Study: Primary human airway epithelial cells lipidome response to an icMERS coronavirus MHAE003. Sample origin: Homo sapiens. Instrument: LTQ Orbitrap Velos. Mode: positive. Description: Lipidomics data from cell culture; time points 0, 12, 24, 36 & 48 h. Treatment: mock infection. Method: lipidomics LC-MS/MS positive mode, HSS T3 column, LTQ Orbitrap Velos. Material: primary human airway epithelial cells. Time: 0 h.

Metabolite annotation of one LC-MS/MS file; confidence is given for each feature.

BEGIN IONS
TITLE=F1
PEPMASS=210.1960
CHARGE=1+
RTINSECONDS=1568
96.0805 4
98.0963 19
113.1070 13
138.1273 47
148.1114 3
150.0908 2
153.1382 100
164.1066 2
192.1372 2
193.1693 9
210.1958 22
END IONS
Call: C12H24N3+; most likely C12H23N3 as [M+H]+. No structure assigned. Estimated probability 0.85.
Annotated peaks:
  96.0805 = C6H10N+ (C6H14N2 lost)
  98.0963 = C6H12N+ (C6H12N2 lost)
  113.1070 = C6H13N2+ (C6H11N lost)
  138.1273 = C9H16N+ (C3H8N2 lost)
  153.1382 = C9H17N2+ (C3H7N lost)
  193.1693 = C12H21N2+ (NH3 lost)
  210.1958 = C12H24N3+ precursor

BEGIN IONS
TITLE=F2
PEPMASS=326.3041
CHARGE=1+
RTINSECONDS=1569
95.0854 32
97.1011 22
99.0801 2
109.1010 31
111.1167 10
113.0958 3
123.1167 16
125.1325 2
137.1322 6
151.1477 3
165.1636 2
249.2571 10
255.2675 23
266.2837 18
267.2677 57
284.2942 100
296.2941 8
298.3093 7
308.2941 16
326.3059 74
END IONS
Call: C20H40NO2+; most likely C20H39NO2 as [M+H]+. No structure assigned. Estimated probability 0.93.
Annotated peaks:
  95.0854 = C7H11+
  97.1011 = C7H13+
  109.1010 = C8H13+
  111.1167 = C8H15+
  123.1167 = C9H15+
  137.1322 = C10H17+ (C10H23NO2 lost)
  249.2571 = C18H33+ (C2H7NO2 lost)
  255.2675 = C17H35O+ (C3H5NO lost)
  266.2837 = C18H36N+ (C2H4O2 lost)
  267.2677 = C18H35O+ (C2H5NO lost)
  284.2942 = C18H38NO+ (C2H2O lost)
  296.2941 = C19H38NO+ (CH2O lost)
  298.3093 = C19H40NO+ (CO lost)
  308.2941 = C20H38NO+ (H2O lost)
  326.3059 = C20H40NO2+ precursor
Chance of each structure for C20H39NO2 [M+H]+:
  N-(2-oxoethyl)octadecanamide, CCCCCCCCCCCCCCCCCC(=O)NCC=O: 0.36
  not listed: 0.64

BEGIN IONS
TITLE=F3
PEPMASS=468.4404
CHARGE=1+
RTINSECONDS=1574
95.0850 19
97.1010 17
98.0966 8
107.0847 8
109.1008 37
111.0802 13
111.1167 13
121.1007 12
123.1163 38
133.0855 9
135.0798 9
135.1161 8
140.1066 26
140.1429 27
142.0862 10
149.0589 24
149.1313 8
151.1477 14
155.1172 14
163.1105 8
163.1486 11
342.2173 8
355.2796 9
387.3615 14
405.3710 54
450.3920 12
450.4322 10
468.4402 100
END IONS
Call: Best ion formula, uncertain: C29H58NO3+. Estimated probability 0.84.
Annotated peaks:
  95.0850 = C7H11+
  97.1010 = C7H13+
  98.0966 = C6H12N+
  107.0847 = C8H11+
  109.1008 = C8H13+
  111.0802 = C7H11O+
  111.1167 = C8H15+
  121.1007 = C9H13+
  123.1163 = C9H15+
  135.0798 = C9H11O+
  135.1161 = C10H15+
  140.1066 = C8H14NO+
  140.1429 = C9H18N+
  142.0862 = C7H12NO2+
  149.1313 = C11H17+
  151.1477 = C11H19+
  163.1105 = C11H15O+
  163.1486 = C12H19+
  387.3615 = C27H47O+ (C2H11NO2 lost)
  405.3710 = C27H49O2+ (C2H9NO lost)
  450.4322 = C29H56NO2+ (H2O lost)
  468.4402 = C29H58NO3+ precursor

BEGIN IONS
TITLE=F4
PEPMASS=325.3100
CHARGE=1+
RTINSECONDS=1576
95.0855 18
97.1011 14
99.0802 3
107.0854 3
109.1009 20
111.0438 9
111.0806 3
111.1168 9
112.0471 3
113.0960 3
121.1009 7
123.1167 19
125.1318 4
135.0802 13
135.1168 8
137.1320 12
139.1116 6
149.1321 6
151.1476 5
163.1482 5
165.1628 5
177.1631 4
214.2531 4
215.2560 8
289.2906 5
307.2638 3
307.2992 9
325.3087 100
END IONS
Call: C21H41O2+; most likely C21H40O2 as [M+H]+. No structure assigned. Estimated probability 0.82.
Annotated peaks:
  95.0855 = C7H11+
  97.1011 = C7H13+
  99.0802 = C6H11O+
  107.0854 = C8H11+
  109.1009 = C8H13+
  111.0806 = C7H11O+
  111.1168 = C8H15+
  113.0960 = C7H13O+
  121.1009 = C9H13+
  123.1167 = C9H15+
  125.1318 = C9H17+
  135.1168 = C10H15+ (C11H26O2 lost)
  137.1320 = C10H17+ (C11H24O2 lost)
  139.1116 = C9H15O+ (C12H26O lost)
  149.1321 = C11H17+ (C10H24O2 lost)
  151.1476 = C11H19+ (C10H22O2 lost)
  163.1482 = C12H19+ (C9H22O2 lost)
  165.1628 = C12H21+ (C9H20O2 lost)
  177.1631 = C13H21+ (C8H20O2 lost)
  307.2992 = C21H39O+ (H2O lost)
  325.3087 = C21H41O2+ precursor

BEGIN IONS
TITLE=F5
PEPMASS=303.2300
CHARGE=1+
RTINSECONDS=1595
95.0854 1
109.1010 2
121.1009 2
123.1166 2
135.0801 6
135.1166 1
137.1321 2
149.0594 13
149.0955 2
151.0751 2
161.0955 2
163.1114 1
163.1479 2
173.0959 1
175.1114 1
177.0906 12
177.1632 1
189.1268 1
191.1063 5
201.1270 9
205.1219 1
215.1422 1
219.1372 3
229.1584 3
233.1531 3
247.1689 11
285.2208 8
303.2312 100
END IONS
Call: The ion is C20H31O2+. Estimated probability 0.99.
Annotated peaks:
  95.0854 = C7H11+
  109.1010 = C8H13+ (C12H18O2 lost)
  121.1009 = C9H13+ (C11H18O2 lost)
  123.1166 = C9H15+ (C11H16O2 lost)
  135.0801 = C9H11O+ (C11H20O lost)
  135.1166 = C10H15+ (C10H16O2 lost)
  137.1321 = C10H17+ (C10H14O2 lost)
  149.0594 = C9H9O2+ (C11H22 lost)
  149.0955 = C10H13O+ (C10H18O lost)
  151.0751 = C9H11O2+ (C11H20 lost)
  161.0955 = C11H13O+ (C9H18O lost)
  163.1114 = C11H15O+ (C9H16O lost)
  163.1479 = C12H19+ (C8H12O2 lost)
  173.0959 = C12H13O+ (C8H18O lost)
  175.1114 = C12H15O+ (C8H16O lost)
  177.0906 = C11H13O2+ (C9H18 lost)
  177.1632 = C13H21+ (C7H10O2 lost)
  189.1268 = C13H17O+ (C7H14O lost)
  191.1063 = C12H15O2+ (C8H16 lost)
  201.1270 = C14H17O+ (C6H14O lost)
  205.1219 = C13H17O2+ (C7H14 lost)
  215.1422 = C15H19O+ (C5H12O lost)
  219.1372 = C14H19O2+ (C6H12 lost)
  229.1584 = C16H21O+ (C4H10O lost)
  233.1531 = C15H21O2+ (C5H10 lost)
  247.1689 = C16H23O2+ (C4H8 lost)
  285.2208 = C20H29O+ (H2O lost)
  303.2312 = C20H31O2+ precursor
